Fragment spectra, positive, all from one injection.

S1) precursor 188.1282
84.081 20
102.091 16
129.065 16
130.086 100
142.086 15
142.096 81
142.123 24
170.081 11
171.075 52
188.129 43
Main product ions: 142.123 C8H16NO+, 130.086 C6H12NO2+, 84.081 C5H10N+. Ion C9H18NO3+, likely [M+H]+ of C9H17NO3; structure open. Eluted at 4.7 min.
Candidates for C9H17NO3 [M+H]+, with the chance of each: CC(=O)CC(C)NC(C)(C)C(=O)O (0.23); 3-methyl-2-(3-oxobutylamino)butanoic acid, CC(=O)CCNC(C(=O)O)C(C)C (0.07); other (0.70)

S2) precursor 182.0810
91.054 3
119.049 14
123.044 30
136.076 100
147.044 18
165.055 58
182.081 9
Main product ions: 165.055 C9H9O3+, 147.044 C9H7O2+, 136.076 C8H10NO+, 123.044 C7H7O2+. C9H11NO3, seen as [M+H]+. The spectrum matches Tyrosine, NC(Cc1ccc(O)cc1)C(=O)O (MSI level 2). Eluted at 4.8 min.

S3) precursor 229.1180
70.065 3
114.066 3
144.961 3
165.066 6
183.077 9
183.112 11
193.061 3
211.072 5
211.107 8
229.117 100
Fragments: 211.107 C10H15N2O3+, 183.112 C9H15N2O2+, 183.077 C8H11N2O3+. Composition C10H17N2O4+; not identified further. Eluted at 6.7 min.

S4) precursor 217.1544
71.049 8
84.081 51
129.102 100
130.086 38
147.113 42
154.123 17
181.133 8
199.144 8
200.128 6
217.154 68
Losses: C4H8O2 (C4H8O2) to 129.102. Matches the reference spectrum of Lys-C4:0. Formula C10H20N2O3, ion [M+H]+, structure CCCC(=O)NC(CCCCN)C(=O)O. The isomer C4:0 N-Acyl Lysine (CCCC(=O)NCCCCC(N)C(=O)O) fits about as well. Eluted at 6.7 min.

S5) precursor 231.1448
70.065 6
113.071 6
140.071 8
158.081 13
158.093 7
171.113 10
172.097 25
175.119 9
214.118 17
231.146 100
Assigned ions: 214.118 C9H16N3O3+, 172.097 C8H14NO3+, 158.081 C7H12NO3+. Ion C9H19N4O3+, likely [M+H]+ of C9H18N4O3; structure open. Likely class: Carboxylic acids and derivatives. Eluted at 4.6 min.

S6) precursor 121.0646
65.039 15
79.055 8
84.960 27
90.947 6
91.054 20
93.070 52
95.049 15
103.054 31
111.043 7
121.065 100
Main product ions: 103.054 C8H7+, 95.049 C6H7O+, 93.070 C7H9+, 91.054 C7H7+, 79.055 C6H7+, 65.039 C5H5+. Composition C8H9O+; not identified further. Eluted at 4.7 min.

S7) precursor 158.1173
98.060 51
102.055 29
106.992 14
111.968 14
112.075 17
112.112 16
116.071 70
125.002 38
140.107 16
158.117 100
Main product ions: 116.071 C5H10NO2+, 98.060 C5H8NO+. Composition C8H16NO2+; not identified further. Eluted at 5.2 min.

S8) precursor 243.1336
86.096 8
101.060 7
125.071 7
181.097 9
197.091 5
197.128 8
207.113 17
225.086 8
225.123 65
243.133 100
Fragments: 225.123 C11H17N2O3+, 207.113 C11H15N2O2+, 197.128 C10H17N2O2+, 181.097 C9H13N2O2+, 101.060 C5H9O2+, 86.096 C5H12N+. Composition C11H19N2O4+; not identified further. Eluted at 6.9 min.

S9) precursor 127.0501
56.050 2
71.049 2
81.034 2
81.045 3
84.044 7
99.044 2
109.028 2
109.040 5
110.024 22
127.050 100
The precursor loses H3N (ammonia) to 110.024, H2O (water) to 109.040. [M+H]+ of C5H6N2O2. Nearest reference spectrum Thymine, c1(O)ncc(C)c(O)n1; the fit is partial, so an isomer is as likely. Eluted at 6.9 min.

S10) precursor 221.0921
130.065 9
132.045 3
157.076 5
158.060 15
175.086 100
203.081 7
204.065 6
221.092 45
Peaks explained: 204.065 C11H10NO3+, 203.081 C11H11N2O2+, 175.086 C10H11N2O+, 158.060 C10H8NO+, 157.076 C10H9N2+, 130.065 C9H8N+. Ion C11H13N2O3+, likely [M+H]+ of C11H12N2O3; structure open. Eluted at 6.6 min.
Candidates for C11H12N2O3 [M+H]+, with the chance of each: Oxindolylalanine, NC(CC1C(=O)Nc2ccccc21)C(=O)O (0.59); O=C(O)C1CC2c3ccccc3NOC2N1 (0.04); 2-(3-amino-2-oxo-3,4-dihydro-1H-quinolin-4-yl)acetic acid, NC1C(=O)Nc2ccccc2C1CC(=O)O (0.04); O=C(O)C1CC2(O)c3ccccc3NC2N1 (0.03); other (0.30)

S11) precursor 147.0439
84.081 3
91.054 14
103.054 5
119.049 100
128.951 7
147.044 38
Assigned ions: 119.049 C8H7O+, 103.054 C8H7+, 91.054 C7H7+. Composition C9H7O2+; not identified further. Possibly formed in the source. Eluted at 4.7 min.

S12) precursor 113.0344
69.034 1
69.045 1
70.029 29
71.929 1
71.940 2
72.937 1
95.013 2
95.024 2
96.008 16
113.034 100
[M+H]+ of Uracil (C4H4N2O2); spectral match. O=c1cc[nH]c(=O)[nH]1. Eluted at 5.3 min.

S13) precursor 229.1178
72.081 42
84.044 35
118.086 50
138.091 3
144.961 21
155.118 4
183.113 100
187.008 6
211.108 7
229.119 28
Composition C10H17N2O4+; not identified further. Eluted at 4.9 min.
Candidates, with the chance of each: H-glu-val-oh, CC(C)C(NC(=O)C(N)CCC(=O)O)C(=O)O as [M+H-H2O]+ (0.18); Pyroglutamylvaline, CC(C)C(NC(=O)C1CCC(=O)N1)C(=O)O as [M+H]+ (0.15); other (0.67)

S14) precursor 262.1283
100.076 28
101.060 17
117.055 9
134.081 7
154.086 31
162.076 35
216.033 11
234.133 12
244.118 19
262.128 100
Fragment formulas: 244.118 C11H18NO5+, 234.133 C10H20NO5+, 162.076 C6H12NO4+, 154.086 C8H12NO2+, 101.060 C5H9O2+, 100.076 C5H10NO+. Composition C11H20NO6+; not identified further. Eluted at 5.4 min.

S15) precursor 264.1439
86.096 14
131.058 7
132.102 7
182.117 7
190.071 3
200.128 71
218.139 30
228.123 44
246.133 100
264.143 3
Fragments: 246.133 C11H20NO5+, 228.123 C11H18NO4+, 218.139 C10H20NO4+, 200.128 C10H18NO3+, 182.117 C10H16NO2+, 86.096 C5H12N+. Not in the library, but it fragments like a known compound (CC(C)CC(NC(C=O)C(O)C(O)C(O)CO)C(=O)O) offset by -30.0106 = -CH2O. So [M+H]+ of C11H21NO6. The formula is firmer than the structure. Eluted at 6.9 min.

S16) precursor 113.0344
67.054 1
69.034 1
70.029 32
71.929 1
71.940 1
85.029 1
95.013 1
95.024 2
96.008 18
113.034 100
Losses: H3N (ammonia) to 96.008, H2O (water) to 95.024. [M+H]+ of Uracil (C4H4N2O2); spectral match. O=c1cc[nH]c(=O)[nH]1. Eluted at 4.8 min.

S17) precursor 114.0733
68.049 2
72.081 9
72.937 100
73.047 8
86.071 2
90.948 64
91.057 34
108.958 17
No annotation. Eluted at 5.8 min.

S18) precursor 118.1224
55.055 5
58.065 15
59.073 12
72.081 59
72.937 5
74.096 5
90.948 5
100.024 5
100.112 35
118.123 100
Main product ions: 100.112 C6H14N+, 72.081 C4H10N+. Composition C6H16NO+; not identified further. Eluted at 6.7 min.
Candidates for C6H15NO [M+H]+, with the chance of each: N,N-Diethylethanolamine, CCN(CC)CCO (0.27); other (0.73)

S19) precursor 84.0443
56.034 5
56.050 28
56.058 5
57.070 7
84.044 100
Ion C4H6NO+, likely [M+H]+ of C4H5NO; structure open. Eluted at 5.0 min.

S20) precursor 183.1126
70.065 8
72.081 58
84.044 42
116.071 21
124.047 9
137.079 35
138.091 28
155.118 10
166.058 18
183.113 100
Peaks explained: 138.091 C8H12NO+, 116.071 C5H10NO2+, 84.044 C4H6NO+, 72.081 C4H10N+. Composition C9H15N2O2+; not identified further. Eluted at 4.9 min.

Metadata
Organism: Homo sapiens
Preparation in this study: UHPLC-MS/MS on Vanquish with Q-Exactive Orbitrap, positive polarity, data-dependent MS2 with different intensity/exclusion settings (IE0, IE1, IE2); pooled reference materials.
Extract: wet
Method: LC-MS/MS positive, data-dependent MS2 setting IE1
Material: stool
Treatment: vegan diet
Title: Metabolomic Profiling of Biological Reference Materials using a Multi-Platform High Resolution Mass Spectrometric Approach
